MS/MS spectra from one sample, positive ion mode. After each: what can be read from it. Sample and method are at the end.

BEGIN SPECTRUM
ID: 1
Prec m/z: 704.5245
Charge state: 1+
81.070  136 = C6H9+
83.086  104 = C6H11+
85.101  72 = C6H13+
93.070  50 = C7H9+
95.086  181 = C7H11+
97.101  75 = C7H13+
109.101  120 = C8H13+
121.101  44 = C9H13+
123.116  36
135.117  68 = C10H15+
236.150  222 = C10H22NO5+
239.237  26
251.237  32
294.280  58 = C19H36NO+
428.338  39
446.348  83
563.504  999 = C36H67O4+ loss of C2H8NO4P
568.500  56
END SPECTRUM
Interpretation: Lipid: PE 33:1 (C38H74NO8P, [M+H]+). Observed at 617 s.

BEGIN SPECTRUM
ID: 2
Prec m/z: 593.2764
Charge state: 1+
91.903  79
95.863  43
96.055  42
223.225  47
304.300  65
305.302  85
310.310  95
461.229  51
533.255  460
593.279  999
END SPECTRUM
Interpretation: No annotation. Observed at 629 s.

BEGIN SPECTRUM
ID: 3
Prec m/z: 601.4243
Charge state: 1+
81.070  76 = C6H9+
93.070  70 = C7H9+
95.086  82 = C7H11+
105.070  84 = C8H9+
107.085  76 = C8H11+
109.101  999 = C8H13+
119.085  129 = C9H11+
121.101  92 = C9H13+
127.112  109 = C8H15O+
133.101  111 = C10H13+
145.101  128 = C11H13+
157.102  91 = C12H13+
159.117  77 = C12H15+
165.091  132 = C10H13O2+
175.149  50 = C13H19+
197.132  50 = C15H17+
203.144  49 = C14H19O+
221.154  274 = C14H21O2+
END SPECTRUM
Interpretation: Ion formula C40H57O4+; adduct and structure open. Likely class: Prenol lipids. Observed at 633 s.

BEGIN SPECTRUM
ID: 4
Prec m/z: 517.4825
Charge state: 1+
81.070  785 = C6H9+
83.086  337 = C6H11+
93.070  95 = C7H9+
95.086  999 = C7H11+
97.101  419 = C7H13+
109.101  616 = C8H13+
111.117  157 = C8H15+
121.101  236 = C9H13+
123.117  343 = C9H15+
135.117  211 = C10H15+
137.133  171 = C10H17+
149.133  90 = C11H17+
151.148  82 = C11H19+
165.164  105 = C12H21+
427.430  181 = C31H55+ loss of H10O5
445.441  286 = C31H57O+ loss of H8O4
463.451  147 = C31H59O2+ loss of 3 H2O
481.464  78
END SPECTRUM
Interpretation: Likely formula C31H64O5 ([M+H]+, ion C31H65O5+). Likely class: Fatty Acyls. Observed at 655 s.

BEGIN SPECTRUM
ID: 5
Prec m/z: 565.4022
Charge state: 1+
81.070  71 = C6H9+
95.086  78 = C7H11+
105.070  84 = C8H9+
107.086  56 = C8H11+
119.086  118 = C9H11+
133.065  999 = C9H9O+
133.101  54 = C10H13+
137.096  58 = C9H13O+
139.112  80 = C9H15O+
145.101  102 = C11H13+
157.102  75 = C12H13+
185.133  103 = C14H17+
191.143  55 = C13H19O+
203.143  539 = C14H19O+
215.143  74 = C15H19O+
282.279  147
309.327  49
310.310  141
END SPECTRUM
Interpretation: C40H52O2, [M+H]+: Canthaxanthin (Euglenanone) or an isomer (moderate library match). CC(C=CC=C(C)C=CC1=C(C)C(=O)CCC1(C)C)=CC=CC=C(C)C=CC=C(C)C=CC1=C(C)C(=O)CCC1(C)C. Belongs to Lipids and lipid-like molecules / Prenol lipids. Observed at 665 s.

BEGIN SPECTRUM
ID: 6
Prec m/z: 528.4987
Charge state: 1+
81.070  127 = C6H9+
83.086  92 = C6H11+
95.086  158 = C7H11+
97.101  82 = C7H13+
109.101  113 = C8H13+
111.117  47 = C8H15+
121.101  47 = C9H13+
135.117  34
191.180  49 = C14H23+
226.217  113 = C14H28NO+
254.285  93 = C17H36N+
266.285  223 = C18H36N+
284.295  816 = C18H38NO+
302.305  229 = C18H40NO2+
474.466  86 = C32H60NO+ loss of 3 H2O
492.478  844 = C32H62NO2+ loss of 2 H2O
510.488  999 = C32H64NO3+ loss of H2O
528.497  182 = precursor
END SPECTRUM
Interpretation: Likely formula C32H65NO4 ([M+H]+, ion C32H66NO4+). Likely class: Sphingolipids. Observed at 669 s.

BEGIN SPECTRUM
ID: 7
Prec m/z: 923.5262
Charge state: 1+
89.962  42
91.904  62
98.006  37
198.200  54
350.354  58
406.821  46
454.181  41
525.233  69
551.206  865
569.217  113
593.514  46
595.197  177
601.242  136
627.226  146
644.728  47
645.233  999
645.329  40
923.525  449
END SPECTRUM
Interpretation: No annotation. Observed at 674 s.

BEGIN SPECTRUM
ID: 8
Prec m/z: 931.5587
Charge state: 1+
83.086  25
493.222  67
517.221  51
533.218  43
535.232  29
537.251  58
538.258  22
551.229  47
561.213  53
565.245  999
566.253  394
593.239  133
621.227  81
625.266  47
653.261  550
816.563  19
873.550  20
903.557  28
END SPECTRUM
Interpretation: Unassigned. Observed at 686 s.

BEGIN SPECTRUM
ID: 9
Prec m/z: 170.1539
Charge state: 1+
91.904  24
111.117  214 = C8H15+ loss of C2H5NO
128.143  999 = C8H18N+ loss of C2H2O
170.154  832 = precursor
END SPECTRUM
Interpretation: Likely formula C10H19NO ([M+H]+, ion C10H20NO+). Observed at 720 s.

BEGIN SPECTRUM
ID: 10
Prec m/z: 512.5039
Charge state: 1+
81.070  85 = C6H9+
83.086  48 = C6H11+
95.086  120 = C7H11+
97.101  29
109.101  70 = C8H13+
123.117  23
144.993  24
210.197  24
228.233  309 = C14H30NO+
254.284  69 = C17H36N+
266.284  321 = C18H36N+
266.311  39
284.295  444 = C18H38NO+
302.305  72 = C18H40NO2+
435.097  24
476.483  31
494.493  999 = C32H64NO2+ loss of H2O
512.503  54 = precursor
END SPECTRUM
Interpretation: Likely formula C32H65NO3 ([M+H]+, ion C32H66NO3+). Likely class: Sphingolipids. Observed at 725 s.

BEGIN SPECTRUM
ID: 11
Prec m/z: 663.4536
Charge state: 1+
91.904  17
138.995  11
251.046  13
307.110  12
327.078  201
375.887  10
383.141  391 = C22H24O4P+
439.204  576 = C26H32O4P+
495.266  999 = C30H40O4P+ loss of C12H24
551.329  558 = C34H48O4P+ loss of C8H16
607.391  352 = C38H56O4P+ loss of C4H8
663.454  91 = precursor
END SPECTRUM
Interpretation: Neutral formula C42H63O4P ([M+H]+); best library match Tris(2,4-di-tert-butylphenyl)phosphate, SMILES CC(C)(C)c1ccc(OP(=O)(Oc2ccc(C(C)(C)C)cc2C(C)(C)C)Oc2ccc(C(C)(C)C)cc2C(C)(C)C)c(C(C)(C)C)c1. Class: Organic phosphoric acids and derivatives. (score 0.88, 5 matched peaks). Observed at 745 s.

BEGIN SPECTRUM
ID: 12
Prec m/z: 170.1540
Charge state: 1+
91.902  11
91.907  10
111.092  12
111.117  213 = C8H15+ loss of C2H5NO
128.143  999 = C8H18N+ loss of C2H2O
170.154  889 = precursor
END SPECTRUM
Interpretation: Likely formula C10H19NO ([M+H]+, ion C10H20NO+). Observed at 754 s.

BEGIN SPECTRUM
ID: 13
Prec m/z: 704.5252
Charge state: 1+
81.070  162 = C6H9+
83.086  101 = C6H11+
85.101  64 = C6H13+
90.977  82
95.086  228 = C7H11+
97.101  67 = C7H13+
109.101  109 = C8H13+
111.117  25
121.101  57 = C9H13+
123.117  64 = C9H15+
135.117  57 = C10H15+
158.964  62
226.951  105
228.956  47
239.236  37
294.279  55 = C19H36NO+
563.504  999 = C36H67O4+ loss of C2H8NO4P
636.424  28
END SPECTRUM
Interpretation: Lipid: PE 33:1 (C38H74NO8P, [M+H]+). Sum composition; the individual chains are not resolved. Observed at 823 s.

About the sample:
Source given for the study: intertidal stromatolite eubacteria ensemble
Acquired on: Q Exactive
Preparation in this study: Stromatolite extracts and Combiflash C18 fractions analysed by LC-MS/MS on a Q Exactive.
Flag: 1
Material: stromatolite
Setting: intertidal pool
Title: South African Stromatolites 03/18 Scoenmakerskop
